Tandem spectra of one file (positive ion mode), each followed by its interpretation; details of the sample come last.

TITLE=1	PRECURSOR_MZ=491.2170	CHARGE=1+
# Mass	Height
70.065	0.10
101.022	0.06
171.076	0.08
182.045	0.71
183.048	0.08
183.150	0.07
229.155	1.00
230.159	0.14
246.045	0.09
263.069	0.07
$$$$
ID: C20H35N4O8S+; most likely C20H34N4O8S as [M+H]+. No structure assigned. (p = 0.95). It comes off at 2.1 min.
Assigned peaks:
  229.155 C11H21N2O3+
  183.150 C10H19N2O+
  182.045 C8H8NO4+
  171.076 C7H11N2O3+
  70.065 C4H8N+

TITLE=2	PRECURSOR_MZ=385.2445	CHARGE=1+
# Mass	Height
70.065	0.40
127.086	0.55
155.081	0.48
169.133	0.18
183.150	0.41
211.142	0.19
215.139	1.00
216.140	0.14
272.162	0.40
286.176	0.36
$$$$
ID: C18H33N4O5+; most likely C18H32N4O5 as [M+H]+. No structure assigned. Class: Polypeptides. (p = 0.96). It comes off at 2.3 min.
Assigned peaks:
  286.176 C13H24N3O4+ (C5H9NO lost)
  215.139 C10H19N2O3+
  211.142 C11H19N2O2+
  183.150 C10H19N2O+
  169.133 C9H17N2O+
  155.081 C7H11N2O2+
  127.086 C6H11N2O+
  70.065 C4H8N+

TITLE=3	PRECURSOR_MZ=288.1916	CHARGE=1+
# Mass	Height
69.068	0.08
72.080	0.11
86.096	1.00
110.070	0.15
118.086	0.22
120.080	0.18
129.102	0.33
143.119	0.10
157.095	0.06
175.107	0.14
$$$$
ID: C13H26N3O4+; most likely C13H25N3O4 as [M+H]+. No structure assigned. Class: Polypeptides. (p = 0.94). It comes off at 2.3 min.
Assigned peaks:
  175.107 C7H15N2O3+
  143.119 C7H15N2O+
  129.102 C6H13N2O+
  120.080 C8H10N+
  118.086 C5H12NO2+
  110.070 C5H8N3+
  86.096 C5H12N+
  72.080 C4H10N+
Candidates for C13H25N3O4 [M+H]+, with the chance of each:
  Leu-Gly-Val, CC(C)CC(N)C(=O)NCC(=O)NC(C(=O)O)C(C)C: 0.27
  Ile-Gly-Val, CCC(C)C(N)C(=O)NCC(=O)NC(C(=O)O)C(C)C: 0.17
  other: 0.56

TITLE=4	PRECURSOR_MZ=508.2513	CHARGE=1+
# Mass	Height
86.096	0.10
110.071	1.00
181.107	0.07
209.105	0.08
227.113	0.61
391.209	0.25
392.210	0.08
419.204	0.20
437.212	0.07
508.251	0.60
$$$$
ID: C22H34N7O7+; most likely C22H33N7O7 as [M+H]+. No structure assigned. Class: Polypeptides. (p = 0.92). It comes off at 2.2 min.
Assigned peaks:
  508.251 C22H34N7O7+ precursor
  437.212 C19H29N6O6+ (C3H5NO lost)
  419.204 C19H27N6O5+ (C3H7NO2 lost)
  391.209 C18H27N6O4+
  110.071 C5H8N3+
  86.096 C5H12N+
Candidates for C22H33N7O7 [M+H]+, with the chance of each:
  CCC(C)C(NC(=O)CNC(=O)C1CCC(=O)N1)C(=O)NC(Cc1cnc[nH]1)C(=O)NC(C)C(=O)O (in silico): 0.21
  other: 0.79

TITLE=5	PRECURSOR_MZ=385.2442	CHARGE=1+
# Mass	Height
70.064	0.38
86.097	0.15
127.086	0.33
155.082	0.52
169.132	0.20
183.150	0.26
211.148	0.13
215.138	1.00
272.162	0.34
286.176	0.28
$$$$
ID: C18H33N4O5+; most likely C18H32N4O5 as [M+H]+. No structure assigned. Class: Polypeptides. (p = 0.95). It comes off at 2.2 min.
Assigned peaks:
  286.176 C13H24N3O4+ (C5H9NO lost)
  215.138 C10H19N2O3+
  211.148 C16H19+
  183.150 C10H19N2O+
  155.082 C7H11N2O2+
  127.086 C6H11N2O+
  86.097 C5H12N+
  70.064 C4H8N+

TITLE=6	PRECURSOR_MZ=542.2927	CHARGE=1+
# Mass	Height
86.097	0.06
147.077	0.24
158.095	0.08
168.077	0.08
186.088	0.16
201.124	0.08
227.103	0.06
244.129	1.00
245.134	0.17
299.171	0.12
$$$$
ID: C23H40N7O8+; most likely C23H39N7O8 as [M+H]+. No structure assigned. Class: Polypeptides. (p = 0.97). It comes off at 2.2 min.
Assigned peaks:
  201.124 C9H17N2O3+
  186.088 C7H12N3O3+
  168.077 C7H10N3O2+
  147.077 C5H11N2O3+
  86.097 C5H12N+
Candidates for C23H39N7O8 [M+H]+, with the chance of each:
  CC(C)CC(NC(=O)CNC(=O)C(N)CCC(N)=O)C(=O)N1CCCC1C(=O)NC(CCC(N)=O)C(=O)O (in silico): 0.10
  CCC(C)C(NC(=O)CNC(=O)C(N)CCC(N)=O)C(=O)N1CCCC1C(=O)NC(CCC(N)=O)C(=O)O (in silico): 0.03
  other: 0.87

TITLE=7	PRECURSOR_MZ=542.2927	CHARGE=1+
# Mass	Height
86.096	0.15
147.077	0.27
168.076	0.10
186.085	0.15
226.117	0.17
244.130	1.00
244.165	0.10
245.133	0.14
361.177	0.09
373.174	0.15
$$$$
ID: C23H40N7O8+; most likely C23H39N7O8 as [M+H]+. No structure assigned. (p = 0.96). It comes off at 2.3 min.
Assigned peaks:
  361.177 C19H25N2O5+
  244.165 C11H22N3O3+
  168.076 C7H10N3O2+
  147.077 C5H11N2O3+
  86.096 C5H12N+

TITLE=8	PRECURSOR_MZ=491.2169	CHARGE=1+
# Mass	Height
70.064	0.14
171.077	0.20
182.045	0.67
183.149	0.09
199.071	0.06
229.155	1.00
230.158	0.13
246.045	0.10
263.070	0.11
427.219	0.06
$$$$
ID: C20H35N4O8S+; most likely C20H34N4O8S as [M+H]+. No structure assigned. Class: Polypeptides. (p = 0.97). It comes off at 2.2 min.
Assigned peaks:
  229.155 C11H21N2O3+
  199.071 C8H11N2O4+
  183.149 C10H19N2O+
  182.045 C8H8NO4+
  171.077 C7H11N2O3+
  70.064 C4H8N+

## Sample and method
Acquired on: impact
Medium: LB
Setting: static 24-well plate, 37 C
Time: 72 h
Run type: medium control
Project: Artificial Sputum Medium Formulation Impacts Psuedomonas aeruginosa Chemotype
